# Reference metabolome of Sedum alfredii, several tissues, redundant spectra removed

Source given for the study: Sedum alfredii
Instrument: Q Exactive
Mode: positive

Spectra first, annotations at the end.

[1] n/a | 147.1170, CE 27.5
strong (>30%): 91.0549 [C7H7+ loss of C4H8] 105.0704 [C8H9+ loss of C3H6] 119.0860 [C9H11+ loss of C2H4] 147.1170 [precursor]
medium (5-30%): 55.0552 [C4H7+ loss of C7H8] 79.0550 [C6H7+ loss of C5H8] 84.0452 117.0704 [C9H9+ loss of C2H6] 119.0495 123.9647 132.0934 145.1012
weak (<5%): 64.9280 65.0393 67.0550 69.0708 81.0707 84.0815 93.0705 103.0545 106.9050 107.0861 [C8H11+ loss of C3H4] 130.0499
[2] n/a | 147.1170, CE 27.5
strong (>30%): 91.0549 [C7H7+ loss of C4H8] 105.0704 [C8H9+ loss of C3H6] 119.0859 [C9H11+ loss of C2H4] 147.1169 [precursor]
medium (5-30%): 55.0551 [C4H7+ loss of C7H8] 79.0549 [C6H7+ loss of C5H8] 84.0450 117.0702 [C9H9+ loss of C2H6] 119.0495 145.1015
weak (<5%): 65.0392 67.0552 69.0706 81.0707 93.0704 103.0549 107.0859 123.9651 130.0501
[3] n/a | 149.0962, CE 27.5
strong (>30%): 91.0549 [C7H7+ loss of C3H6O] 121.1015 [C9H13+ loss of CO] 149.0963 [precursor]
medium (5-30%): 65.0394 [C5H5+ loss of C5H8O] 79.0550 [C6H7+ loss of C4H6O] 93.0705 [C7H9+ loss of C3H4O] 103.0548 [C8H7+ loss of C2H6O] 105.0704 [C8H9+ loss of C2H4O] 116.0624 [C9H8+•] 119.0857 [C9H11+ loss of CH2O] 121.0288 121.0650 [C8H9O+ loss of C2H4] 129.0701 131.0859 [C10H11+ loss of H2O]
weak (<5%): 53.0395 [C4H5+ loss of C6H8O] 55.0187 [C3H3O+ loss of C7H10] 69.0342 [C4H5O+ loss of C6H8] 93.0340 [C6H5O+ loss of C4H8] 106.0782 107.0859 [C8H11+ loss of C2H2O] 109.0654 [C7H9O+ loss of C3H4] 115.0546 [C9H7+ loss of CH6O] 121.0398 123.0806 [C8H11O+ loss of C2H2] 131.0494 133.0763 134.0728 147.0803
[4] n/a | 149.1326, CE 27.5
strong (>30%): 79.0549 [C6H7+ loss of C5H10] 81.0706 [C6H9+ loss of C5H8] 93.0705 [C7H9+ loss of C4H8] 107.0860 [C8H11+ loss of C3H6] 149.1327 [precursor]
medium (5-30%): 53.0394 [C4H5+ loss of C7H12] 55.0552 [C4H7+ loss of C7H10] 65.0394 [C5H5+ loss of C6H12] 67.0552 [C5H7+ loss of C6H10] 69.0708 [C5H9+ loss of C6H8] 91.0548 [C7H7+ loss of C4H10] 95.0860 [C7H11+ loss of C4H6] 105.0705 [C8H9+ loss of C3H8] 121.0287 121.0396 121.1014 [C9H13+ loss of C2H4]
weak (<5%): 57.0706 83.0862 93.0342 95.0496 105.0451 111.0447 119.0607 121.0651
[5] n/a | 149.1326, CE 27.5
strong (>30%): 65.0394 [C5H5+ loss of C6H12] 68.9979 81.0706 [C6H9+ loss of C5H8] 91.0548 [C7H7+ loss of C4H10] 93.0704 [C7H9+ loss of C4H8] 103.0547 105.0703 [C8H9+ loss of C3H8] 107.0859 [C8H11+ loss of C3H6] 121.0286 121.0650 121.1014 [C9H13+ loss of C2H4]
medium (5-30%): 53.0395 [C4H5+ loss of C7H12] 55.0187 55.0550 [C4H7+ loss of C7H10] 67.0549 [C5H7+ loss of C6H10] 69.0706 [C5H9+ loss of C6H8] 79.0550 [C6H7+ loss of C5H10] 93.0340 95.0497 107.0497 111.0445 119.0857 [C9H11+ loss of C2H6] 121.0397 123.0804 131.0490 131.0859 149.1327 [precursor]
weak (<5%): 108.0447
[6] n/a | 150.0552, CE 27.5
strong (>30%): 150.0551 [precursor]
medium (5-30%): 95.0497 [C6H7O+ loss of C2HNO] 121.0287 [C7H5O2+ loss of CH3N] 122.0604 [C7H8NO+ loss of CO]
weak (<5%): 53.0393 56.9656 80.0502 [C5H6N+ loss of C3H2O2] 94.0658 [C6H8N+ loss of C2O2] 104.0498 [C7H6N+ loss of CH2O2] 105.0341 [C7H5O+ loss of CH3NO] 123.0791 132.0445 [C8H6NO+ loss of H2O] 133.0287 [C8H5O2+ loss of NH3]
[7] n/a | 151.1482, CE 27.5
strong (>30%): 67.0551 [C5H7+ loss of C6H12] 81.0706 [C6H9+ loss of C5H10] 95.0861 [C7H11+ loss of C4H8] 109.1016 [C8H13+ loss of C3H6]
medium (5-30%): 55.0551 [C4H7+ loss of C7H12] 79.0549 [C6H7+ loss of C5H12] 91.0549 93.0705 [C7H9+ loss of C4H10] 105.0704 107.0860 [C8H11+ loss of C3H8] 133.1014 151.1482 [precursor]
weak (<5%): 65.0395 69.0707 [C5H9+ loss of C6H10] 95.0498 109.0655 123.0810 123.1172
[8] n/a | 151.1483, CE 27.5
strong (>30%): 67.0551 [C5H7+ loss of C6H12] 81.0706 [C6H9+ loss of C5H10] 95.0861 [C7H11+ loss of C4H8] 109.1016 [C8H13+ loss of C3H6]
medium (5-30%): 55.0551 [C4H7+ loss of C7H12] 69.0707 [C5H9+ loss of C6H10] 79.0550 [C6H7+ loss of C5H12] 91.0549 93.0705 [C7H9+ loss of C4H10] 105.0704 107.0860 [C8H11+ loss of C3H8] 133.1013 151.1482 [precursor]
weak (<5%): 65.0395 95.0499 109.0654 123.0806 123.1169
[9] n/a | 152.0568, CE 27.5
strong (>30%): 152.0568 [precursor]
medium (5-30%): 110.0353 [C4H4N3O+ loss of CH2N2] 135.0303 [C5H3N4O+ loss of NH3]
weak (<5%): 56.9656 98.9759 108.0810 109.0514 [C4H5N4+ loss of HNCO] 110.9757 128.0458 128.9863 134.0464 [C5H4N5+ loss of H2O] 134.0601
[10] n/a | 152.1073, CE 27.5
strong (>30%): 110.0606 [C6H8NO+ loss of C3H6] 123.0683 [C7H9NO+•] 152.1071 [precursor]
medium (5-30%): 67.0551 [C5H7+ loss of C4H7NO] 79.0550 [C6H7+ loss of C3H7NO] 81.0706 [C6H9+ loss of C3H5NO] 106.0658 [C7H8N+ loss of C2H6O] 107.0861 [C8H11+ loss of CH3NO] 109.1017 [C8H13+ loss of HNCO] 134.0603 135.0807 [C9H11O+ loss of NH3]
weak (<5%): 55.0552 70.0660 [C4H8N+ loss of C5H6O] 82.0660 [C5H8N+ loss of C4H6O] 91.0549 [C7H7+ loss of C2H7NO] 93.0705 [C7H9+ loss of C2H5NO] 94.0659 [C6H8N+ loss of C3H6O] 95.0496 [C6H7O+ loss of C3H7N] 96.0815 [C6H10N+ loss of C3H4O] 105.0705 [C8H9+ loss of CH5NO] 107.0495 109.0654 [C7H9O+ loss of C2H5N] 111.0446 117.0700 124.0765 [C7H10NO+ loss of C2H4] 124.1125 [C8H14N+ loss of CO] 134.0965 [C9H12N+ loss of H2O] 135.0443
[11] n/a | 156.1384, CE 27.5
strong (>30%): 98.0969 [C6H12N+ loss of C3H6O]
medium (5-30%): 156.1384 [precursor]
weak (<5%): 70.0659
[12] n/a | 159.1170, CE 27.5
strong (>30%): 131.0858 [C10H11+ loss of C2H4] 159.1170 [precursor]
medium (5-30%): 91.0549 [C7H7+ loss of C5H8] 105.0704 [C8H9+ loss of C4H6] 117.0703 [C9H9+ loss of C3H6] 119.0858 [C9H11+ loss of C3H4] 129.0701 [C10H9+ loss of C2H6] 130.0779 [C10H10+•] 141.0184 144.0935 [C11H12+•]
weak (<5%): 67.0551 [C5H7+ loss of C7H8] 76.9337 79.0552 113.0240 115.0545 [C9H7+ loss of C3H8] 116.0624 117.9598 142.0779 157.1012

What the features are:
1 (147.1170): Composition C11H15+; not identified further.
2 (147.1170): Composition C11H15+; not identified further.
3 (149.0962): Composition C10H13O+; not identified further.
4 (149.1326): Composition C11H17+; not identified further.
5 (149.1326): Composition C11H17+; not identified further.
6 (150.0552): Composition C8H8NO2+; not identified further.
7 (151.1482): Composition C11H19+; not identified further.
8 (151.1483): Composition C11H19+; not identified further.
9 (152.0568): C5H5N5O, seen as [M+H]+. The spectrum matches guanine, Nc1nc(=O)c2[nH]cnc2[nH]1 (MSI level 2). Isomers are not excluded.
10 (152.1073): Ion formula probably C9H14NO+.
11 (156.1384): Ion C9H18NO+, likely [M+H]+ of C9H17NO; structure open.
Structure candidates for C9H17NO [M+H]+, most likely first: 1-[(2S)-1-methylpiperidin-2-yl]propan-2-one, CC(=O)CC1CCCCN1C: 16%; not listed: 84%
12 (159.1170): Composition C12H15+; not identified further.
